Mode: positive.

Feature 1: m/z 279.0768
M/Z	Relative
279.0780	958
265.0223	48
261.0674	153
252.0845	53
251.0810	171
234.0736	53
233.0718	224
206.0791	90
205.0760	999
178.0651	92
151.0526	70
Ion C16H11N2O3+, likely [M+H]+ of C16H10N2O3; structure open. Retention 3.3 min.
Peak assignments: 279.0780 precursor; 261.0674 C16H9N2O2+ (H2O lost); 251.0810 C15H11N2O2+ (CO lost); 233.0718 C15H9N2O+ (CH2O2 lost); 205.0760 C14H9N2+ (C2H2O3 lost); 178.0651 C13H8N+
Chance of each structure for C16H10N2O3 [M+H]+: 1-(furan-3-yl)-9H-pyrido[3,4-b]indole-3-carboxylic acid, O=C(O)c1cc2c([nH]c3ccccc32)c(-c2ccoc2)n1: 0.16; Dehydroxymethylflazine, O=C(O)c1cc2c([nH]c3ccccc32)c(-c2ccco2)n1: 0.15; not listed: 0.69

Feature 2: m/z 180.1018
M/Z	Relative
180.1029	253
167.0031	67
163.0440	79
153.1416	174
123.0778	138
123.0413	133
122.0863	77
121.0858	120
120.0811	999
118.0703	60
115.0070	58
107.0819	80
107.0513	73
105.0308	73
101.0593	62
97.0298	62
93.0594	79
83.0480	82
Ion C10H14NO2+, likely [M+H]+ of C10H13NO2; structure open. Retention 3.3 min.
Peak assignments: 180.1029 precursor; 120.0811 C8H10N+ (C2H4O2 lost); 101.0593 C5H9O2+ (C5H5N lost)
Chance of each structure for C10H13NO2 [M+H]+: Methyl l-phenylalaninate, COC(=O)C(N)Cc1ccccc1: 0.23; not listed: 0.77

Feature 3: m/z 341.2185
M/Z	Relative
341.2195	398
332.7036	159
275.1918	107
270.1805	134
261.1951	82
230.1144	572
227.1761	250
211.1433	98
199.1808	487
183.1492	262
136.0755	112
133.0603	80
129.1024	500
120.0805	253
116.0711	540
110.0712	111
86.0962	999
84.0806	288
The ion is C16H29N4O4+. This ion alone may not settle the call. Retention 2.5 min.
Peak assignments: 341.2195 precursor; 270.1805 C13H24N3O3+ (C3H5NO lost); 230.1144 C9H16N3O4+; 227.1761 C12H23N2O2+; 211.1433 C11H19N2O2+; 199.1808 C11H23N2O+; 183.1492 C10H19N2O+; 136.0755 C8H10NO+; 133.0603 C4H9N2O3+; 129.1024 C6H13N2O+; 120.0805 C8H10N+; 116.0711 C5H10NO2+; 110.0712 C5H8N3+; 86.0962 C5H12N+; 84.0806 C5H10N+

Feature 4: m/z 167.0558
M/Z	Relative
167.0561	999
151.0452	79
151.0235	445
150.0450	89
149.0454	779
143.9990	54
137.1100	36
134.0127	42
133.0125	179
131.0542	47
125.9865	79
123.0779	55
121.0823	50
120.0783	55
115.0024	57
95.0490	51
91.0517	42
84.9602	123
The ion is C5H11O6+. This ion alone may not settle the call. Retention 5.4 min.
Peak assignments: 167.0561 precursor; 151.0235 C4H7O6+ (CH4 lost); 149.0454 C5H9O5+ (H2O lost); 133.0125 C4H5O5+ (CH6O lost); 115.0024 C4H3O4+ (CH8O2 lost)

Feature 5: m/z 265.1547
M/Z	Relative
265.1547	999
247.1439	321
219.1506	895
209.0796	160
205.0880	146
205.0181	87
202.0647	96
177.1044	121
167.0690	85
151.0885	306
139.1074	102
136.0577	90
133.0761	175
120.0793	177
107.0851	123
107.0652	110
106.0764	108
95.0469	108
The ion is C14H21N2O3+. Retention 3.1 min.
Peak assignments: 265.1547 precursor; 247.1439 C14H19N2O2+ (H2O lost); 219.1506 C13H19N2O+ (CH2O2 lost); 133.0761 C8H9N2+; 107.0851 C8H11+

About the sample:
Sample origin: Eggerthella lenta
Mass spectrometer: maXis
Preparation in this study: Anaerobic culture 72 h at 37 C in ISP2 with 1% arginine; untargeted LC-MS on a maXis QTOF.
Sample metadata: medium: ISP2 with 1% arginine; setting: anaerobic, 37 C; time: 72 h; method: maXis; strain: AN51LG
Project: UCSF E lenta cultures of 30 isolates
MassIVE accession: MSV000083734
